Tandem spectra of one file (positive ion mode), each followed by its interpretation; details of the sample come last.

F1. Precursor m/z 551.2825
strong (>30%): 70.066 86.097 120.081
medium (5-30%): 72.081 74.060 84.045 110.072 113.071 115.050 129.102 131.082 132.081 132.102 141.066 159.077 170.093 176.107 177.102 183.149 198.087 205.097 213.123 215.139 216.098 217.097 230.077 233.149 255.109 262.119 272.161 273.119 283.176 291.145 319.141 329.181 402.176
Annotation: C25H39N6O8+; most likely C25H38N6O8 as [M+H]+. No structure assigned. Class: Polypeptides. RT = 4.9 min.
Chance of each structure for C25H38N6O8 [M+H]+: CC(C)CC(NC(=O)C(NC(=O)CNC(=O)CNC(=O)CNC(=O)C(N)Cc1ccccc1)C(C)O)C(=O)O (in silico), p=0.15; something else, p=0.85
Annotated peaks: 402.176: C16H26N4O8+•; 329.181: C14H25N4O5+; 319.141: C15H19N4O4+; 273.119: C10H17N4O5+; 272.161: C12H22N3O4+; 262.119: C13H16N3O3+; 230.077: C8H12N3O5+; 217.097: C12H13N2O2+; 216.098: C8H14N3O4+; 215.139: C10H19N2O3+; 213.123: C10H17N2O3+; 205.097: C11H13N2O2+; 198.087: C8H12N3O3+; 183.149: C10H19N2O+; 177.102: C10H13N2O+; 176.107: C11H14NO+; 170.093: C7H12N3O2+; 159.077: C6H11N2O3+; 141.066: C6H9N2O2+; 132.102: C6H14NO2+; 132.081: C9H10N+; 131.082: C5H11N2O2+; 129.102: C6H13N2O+; 120.081: C8H10N+; 115.050: C4H7N2O2+; 113.071: C5H9N2O+; 110.072: C5H8N3+; 86.097: C5H12N+; 84.045: C4H6NO+; 74.060: C3H8NO+; 72.081: C4H10N+; 70.066: C4H8N+

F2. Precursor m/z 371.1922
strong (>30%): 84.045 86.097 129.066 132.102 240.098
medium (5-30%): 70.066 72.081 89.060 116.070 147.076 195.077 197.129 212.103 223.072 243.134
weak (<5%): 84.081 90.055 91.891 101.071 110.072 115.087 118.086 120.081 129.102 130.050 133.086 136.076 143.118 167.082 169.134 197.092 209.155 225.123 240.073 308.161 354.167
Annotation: C16H27N4O6+; most likely C16H26N4O6 as [M+H]+. No structure assigned. RT = 4.9 min.
Chance of each structure for C16H26N4O6 [M+H]+: CC(C)CC(NC(=O)C(CCC(N)=O)NC(=O)C1CCC(=O)N1)C(=O)O (in silico), p=0.09; CCC(C)C(NC(=O)C(CCC(N)=O)NC(=O)C1CCC(=O)N1)C(=O)O (in silico), p=0.03; something else, p=0.88
Annotated peaks: 243.134: C11H19N2O4+; 240.098: C10H14N3O4+; 223.072: C10H11N2O4+; 212.103: C9H14N3O3+; 197.129: C10H17N2O2+; 195.077: C9H11N2O3+; 147.076: C5H11N2O3+; 132.102: C6H14NO2+; 129.102: C6H13N2O+; 129.066: C5H9N2O2+; 120.081: C8H10N+; 116.070: C5H10NO2+; 110.072: C5H8N3+; 89.060: C4H9O2+; 86.097: C5H12N+; 84.081: C5H10N+; 84.045: C4H6NO+; 72.081: C4H10N+; 70.066: C4H8N+

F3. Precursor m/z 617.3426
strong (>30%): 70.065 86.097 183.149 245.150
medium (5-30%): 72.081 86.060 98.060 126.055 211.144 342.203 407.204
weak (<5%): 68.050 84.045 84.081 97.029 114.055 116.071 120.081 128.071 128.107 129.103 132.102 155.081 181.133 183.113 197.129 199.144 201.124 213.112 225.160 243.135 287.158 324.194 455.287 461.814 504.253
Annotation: C28H49N4O11+; most likely C28H48N4O11 as [M+H]+. No structure assigned. RT = 5.0 min.
Annotated peaks: 455.287: C22H39N4O6+; 407.204: C17H31N2O9+; 342.203: C16H28N3O5+; 245.150: C11H21N2O4+; 243.135: C11H19N2O4+; 211.144: C11H19N2O2+; 183.149: C10H19N2O+; 126.055: C6H8NO2+; 98.060: C5H8NO+; 86.097: C5H12N+; 86.060: C4H8NO+; 72.081: C4H10N+; 70.065: C4H8N+

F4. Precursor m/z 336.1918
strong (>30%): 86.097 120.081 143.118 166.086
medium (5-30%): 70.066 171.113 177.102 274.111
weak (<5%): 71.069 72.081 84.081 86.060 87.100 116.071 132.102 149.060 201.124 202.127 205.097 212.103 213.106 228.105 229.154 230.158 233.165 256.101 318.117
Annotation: C17H26N3O4+; most likely C17H25N3O4 as [M+H]+. No structure assigned. RT = 5.6 min.
Chance of each structure for C17H25N3O4 [M+H]+: Gly-Leu-Phe, CC(C)CC(NC(=O)CN)C(=O)NC(Cc1ccccc1)C(=O)O, p=0.20; Leu-Gly-Phe, CC(C)CC(N)C(=O)NCC(=O)NC(Cc1ccccc1)C(=O)O, p=0.05; Val-Ala-Phe, CC(NC(=O)C(N)C(C)C)C(=O)NC(Cc1ccccc1)C(=O)O, p=0.04; something else, p=0.71
Annotated peaks: 177.102: C10H13N2O+; 171.113: C8H15N2O2+; 166.086: C9H12NO2+; 143.118: C7H15N2O+; 120.081: C8H10N+; 86.097: C5H12N+; 70.066: C4H8N+

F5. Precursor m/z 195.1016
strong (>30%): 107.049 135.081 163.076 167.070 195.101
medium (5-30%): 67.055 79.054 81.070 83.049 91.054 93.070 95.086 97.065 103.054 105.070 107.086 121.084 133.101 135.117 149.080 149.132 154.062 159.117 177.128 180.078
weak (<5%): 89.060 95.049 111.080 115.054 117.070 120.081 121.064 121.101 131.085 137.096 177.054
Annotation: Composition C11H15O3+; not identified further. RT = 5.8 min.
Annotated peaks: 195.101: C11H15O3+ precursor; 167.070: C9H11O3+ (C2H4 lost); 163.076: C10H11O2+ (CH4O lost); 135.081: C9H11O+ (C2H4O2 lost); 133.101: C10H13+ (CH2O3 lost); 117.070: C9H9+ (C2H6O3 lost); 107.086: C8H11+ (C3H4O3 lost); 107.049: C7H7O+ (C4H8O2 lost); 105.070: C8H9+ (C3H6O3 lost); 103.054: C8H7+ (C3H8O3 lost); 97.065: C6H9O+ (C5H6O2 lost); 95.086: C7H11+; 95.049: C6H7O+; 93.070: C7H9+; 91.054: C7H7+; 83.049: C5H7O+; 81.070: C6H9+; 79.054: C6H7+; 67.055: C5H7+

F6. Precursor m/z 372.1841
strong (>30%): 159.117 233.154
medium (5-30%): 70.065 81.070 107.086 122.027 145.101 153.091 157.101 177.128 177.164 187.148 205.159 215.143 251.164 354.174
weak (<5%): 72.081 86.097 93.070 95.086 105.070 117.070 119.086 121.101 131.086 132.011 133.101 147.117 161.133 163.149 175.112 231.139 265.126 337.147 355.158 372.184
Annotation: Composition C18H30NO5S+; not identified further. RT = 6.2 min.
Annotated peaks: 372.184: C18H30NO5S+ precursor; 354.174: C18H28NO4S+ (H2O lost); 251.164: C15H23O3+; 233.154: C15H21O2+; 215.143: C15H19O+; 205.159: C14H21O+; 187.148: C14H19+; 177.164: C13H21+; 177.128: C12H17O+; 159.117: C12H15+; 157.101: C12H13+; 153.091: C9H13O2+; 145.101: C11H13+; 122.027: C3H8NO2S+; 119.086: C9H11+; 107.086: C8H11+; 81.070: C6H9+; 70.065: C4H8N+

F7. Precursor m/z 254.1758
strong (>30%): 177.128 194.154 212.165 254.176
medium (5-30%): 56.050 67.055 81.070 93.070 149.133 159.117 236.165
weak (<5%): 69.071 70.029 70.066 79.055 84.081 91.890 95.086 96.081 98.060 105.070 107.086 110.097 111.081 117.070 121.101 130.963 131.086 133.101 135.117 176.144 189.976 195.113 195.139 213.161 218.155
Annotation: Composition C14H24NO3+; not identified further. RT = 6.8 min.
Annotated peaks: 254.176: C14H24NO3+ precursor; 236.165: C14H22NO2+ (H2O lost); 212.165: C12H22NO2+ (C2H2O lost); 194.154: C12H20NO+ (C2H4O2 lost); 177.128: C12H17O+ (C2H7NO2 lost); 159.117: C12H15+ (C2H9NO3 lost); 149.133: C11H17+; 135.117: C10H15+; 133.101: C10H13+; 93.070: C7H9+; 81.070: C6H9+; 67.055: C5H7+; 56.050: C3H6N+

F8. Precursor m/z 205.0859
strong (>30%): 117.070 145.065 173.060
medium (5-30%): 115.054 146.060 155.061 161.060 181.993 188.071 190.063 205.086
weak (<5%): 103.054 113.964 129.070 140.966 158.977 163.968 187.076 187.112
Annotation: Composition C12H13O3+; not identified further. Class: Naphthalenes. RT = 8.0 min.
Annotated peaks: 205.086: C12H13O3+ precursor; 173.060: C11H9O2+ (CH4O lost); 161.060: C10H9O2+ (C2H4O lost); 145.065: C10H9O+ (C2H4O2 lost); 117.070: C9H9+ (C3H4O3 lost); 115.054: C9H7+ (C3H6O3 lost)

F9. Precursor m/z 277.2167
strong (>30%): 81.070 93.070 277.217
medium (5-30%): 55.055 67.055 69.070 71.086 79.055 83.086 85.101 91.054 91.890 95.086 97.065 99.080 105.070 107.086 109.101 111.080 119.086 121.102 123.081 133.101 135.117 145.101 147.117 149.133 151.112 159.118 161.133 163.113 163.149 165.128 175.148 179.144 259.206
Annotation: C18H28O2, seen as [M+H]+: FA 18:4. Compound class: fatty acid. RT = 8.1 min.
Annotated peaks: 277.217: C18H29O2+ precursor; 259.206: C18H27O+ (H2O lost); 179.144: C12H19O+ (C6H10O lost); 175.148: C13H19+; 165.128: C11H17O+; 163.149: C12H19+; 163.113: C11H15O+; 161.133: C12H17+; 159.118: C12H15+; 151.112: C10H15O+; 149.133: C11H17+; 147.117: C11H15+; 145.101: C11H13+; 135.117: C10H15+; 133.101: C10H13+; 121.102: C9H13+; 119.086: C9H11+; 111.080: C7H11O+; 109.101: C8H13+; 107.086: C8H11+; 105.070: C8H9+; 99.080: C6H11O+; 95.086: C7H11+; 93.070: C7H9+; 91.054: C7H7+; 83.086: C6H11+; 81.070: C6H9+; 79.055: C6H7+; 71.086: C5H11+; 69.070: C5H9+; 67.055: C5H7+; 55.055: C4H7+

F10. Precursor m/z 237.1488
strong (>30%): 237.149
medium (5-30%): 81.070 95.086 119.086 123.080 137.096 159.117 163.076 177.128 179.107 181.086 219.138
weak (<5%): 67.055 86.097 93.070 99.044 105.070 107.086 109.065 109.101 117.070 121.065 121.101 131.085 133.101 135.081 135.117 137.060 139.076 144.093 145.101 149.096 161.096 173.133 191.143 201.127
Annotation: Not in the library, but it fragments like 6-Oxocativic acid (CC1=CC(=O)C2C(C)(C)CCCC2(C)C1CCC(C)CC(=O)O) offset by -84.0939 = -C6H12. Ion C14H21O3+, neutral C14H20O3. The link is tentative. RT = 8.3 min.
Annotated peaks: 237.149: C14H21O3+ precursor; 219.138: C14H19O2+ (H2O lost); 201.127: C14H17O+ (2 H2O lost); 191.143: C13H19O+ (CH2O2 lost); 179.107: C11H15O2+ (C3H6O lost); 177.128: C12H17O+ (C2H4O2 lost); 173.133: C13H17+ (CH2O2 + H2O lost); 163.076: C10H11O2+ (C4H10O lost); 159.117: C12H15+ (C2H6O3 lost); 149.096: C10H13O+ (C4H8O2 lost); 145.101: C11H13+ (C3H8O3 lost); 137.096: C9H13O+; 137.060: C8H9O2+; 135.117: C10H15+; 135.081: C9H11O+; 133.101: C10H13+; 131.085: C10H11+; 123.080: C8H11O+; 121.101: C9H13+; 121.065: C8H9O+; 119.086: C9H11+; 117.070: C9H9+; 109.101: C8H13+; 109.065: C7H9O+; 107.086: C8H11+; 105.070: C8H9+; 95.086: C7H11+; 93.070: C7H9+; 81.070: C6H9+

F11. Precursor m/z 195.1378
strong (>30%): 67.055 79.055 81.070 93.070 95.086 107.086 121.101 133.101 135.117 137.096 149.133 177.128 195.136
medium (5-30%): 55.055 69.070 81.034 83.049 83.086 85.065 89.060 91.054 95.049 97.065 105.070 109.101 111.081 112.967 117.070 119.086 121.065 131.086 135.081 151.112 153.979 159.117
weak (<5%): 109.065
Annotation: Unknown. RT = 8.4 min

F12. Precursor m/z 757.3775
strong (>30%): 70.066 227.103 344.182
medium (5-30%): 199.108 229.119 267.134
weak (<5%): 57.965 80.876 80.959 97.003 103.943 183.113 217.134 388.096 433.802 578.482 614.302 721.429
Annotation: Unknown. RT = 9.0 min

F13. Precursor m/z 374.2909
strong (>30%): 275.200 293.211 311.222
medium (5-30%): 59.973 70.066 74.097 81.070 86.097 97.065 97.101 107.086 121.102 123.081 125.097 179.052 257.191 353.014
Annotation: Ion formula probably C20H40NO5+. Another ion of the same compound would help confirm this. RT = 9.5 min.
Annotated peaks: 311.222: C18H31O4+ (C2H9NO lost); 293.211: C18H29O3+ (C2H11NO2 lost); 275.200: C18H27O2+ (C2H13NO3 lost); 257.191: C18H25O+; 125.097: C8H13O+; 123.081: C8H11O+; 121.102: C9H13+; 107.086: C8H11+; 97.101: C7H13+; 97.065: C6H9O+; 86.097: C5H12N+; 81.070: C6H9+; 74.097: C4H12N+; 70.066: C4H8N+

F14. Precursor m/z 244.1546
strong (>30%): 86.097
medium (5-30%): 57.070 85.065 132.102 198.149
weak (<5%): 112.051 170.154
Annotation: Composition C12H22NO4+; not identified further. Class: Carboxylic acids and derivatives. RT = 10.1 min.
Annotated peaks: 198.149: C11H20NO2+ (CH2O2 lost); 132.102: C6H14NO2+; 86.097: C5H12N+; 85.065: C5H9O+; 57.070: C4H9+

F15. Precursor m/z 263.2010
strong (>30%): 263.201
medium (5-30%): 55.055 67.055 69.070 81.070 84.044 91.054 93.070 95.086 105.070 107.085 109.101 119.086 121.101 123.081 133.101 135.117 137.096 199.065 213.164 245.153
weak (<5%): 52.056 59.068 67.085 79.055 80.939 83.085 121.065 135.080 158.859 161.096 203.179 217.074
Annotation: Composition C17H27O2+; not identified further. RT = 10.3 min.
Annotated peaks: 263.201: C17H27O2+ precursor; 213.164: C16H21+ (CH6O2 lost); 203.179: C15H23+ (C2H4O2 lost); 161.096: C11H13O+; 137.096: C9H13O+; 135.117: C10H15+; 135.080: C9H11O+; 133.101: C10H13+; 123.081: C8H11O+; 121.101: C9H13+; 121.065: C8H9O+; 119.086: C9H11+; 109.101: C8H13+; 107.085: C8H11+; 105.070: C8H9+; 95.086: C7H11+; 93.070: C7H9+; 91.054: C7H7+; 83.085: C6H11+; 81.070: C6H9+; 79.055: C6H7+; 69.070: C5H9+; 67.055: C5H7+; 55.055: C4H7+

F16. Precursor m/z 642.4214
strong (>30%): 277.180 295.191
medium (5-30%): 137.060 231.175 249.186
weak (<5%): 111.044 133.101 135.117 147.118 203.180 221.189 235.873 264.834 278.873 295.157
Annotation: Composition C34H60NO10+; not identified further. Another ion of the same compound would help confirm this. RT = 10.5 min.
Annotated peaks: 295.191: C17H27O4+; 277.180: C17H25O3+; 249.186: C16H25O2+; 231.175: C16H23O+; 137.060: C8H9O2+

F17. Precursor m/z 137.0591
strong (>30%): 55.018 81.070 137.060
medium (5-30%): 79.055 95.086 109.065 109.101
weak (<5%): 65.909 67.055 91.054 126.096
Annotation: Composition C8H9O2+; not identified further. RT = 10.5 min.
Annotated peaks: 137.060: C8H9O2+ precursor; 109.065: C7H9O+ (CO lost); 91.054: C7H7+ (CH2O2 lost); 81.070: C6H9+ (C2O2 lost); 79.055: C6H7+ (C2H2O2 lost); 67.055: C5H7+ (C3H2O2 lost); 55.018: C3H3O+ (C5H6O lost)

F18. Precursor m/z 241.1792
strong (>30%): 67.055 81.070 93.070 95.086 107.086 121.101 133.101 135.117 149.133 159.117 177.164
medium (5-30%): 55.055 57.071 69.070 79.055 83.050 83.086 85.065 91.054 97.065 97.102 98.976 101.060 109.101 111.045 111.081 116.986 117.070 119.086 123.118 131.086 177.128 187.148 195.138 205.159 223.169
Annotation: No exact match. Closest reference: FA 18:2;O3 ([M+H-H2O]+ 311.2217), shifted by -70.0419 (-C4H6O). Ion formula C14H25O3+. The link is tentative. RT = 10.7 min.
Annotated peaks: 223.169: C14H23O2+ (H2O lost); 205.159: C14H21O+ (2 H2O lost); 195.138: C12H19O2+ (C2H6O lost); 187.148: C14H19+ (3 H2O lost); 177.128: C12H17O+ (C2H8O2 lost); 159.117: C12H15+ (C2H10O3 lost); 149.133: C11H17+ (C3H8O3 lost); 135.117: C10H15+; 131.086: C10H11+; 123.118: C9H15+; 121.101: C9H13+; 119.086: C9H11+; 117.070: C9H9+; 111.081: C7H11O+; 109.101: C8H13+; 107.086: C8H11+; 97.102: C7H13+; 97.065: C6H9O+; 95.086: C7H11+; 93.070: C7H9+; 91.054: C7H7+; 83.086: C6H11+; 83.050: C5H7O+; 81.070: C6H9+; 79.055: C6H7+; 69.070: C5H9+; 67.055: C5H7+; 55.055: C4H7+

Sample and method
Source given for the study: 818|Bacteroides thetaiotaomicron
MS platform: Q Exactive
Sample: extract: C18 SPE, methanol-water (1:1); treatment: Lettuce extract; medium: PSB; time: 72 h; method: C18 reverse phase, positive mode, Q Exactive
Data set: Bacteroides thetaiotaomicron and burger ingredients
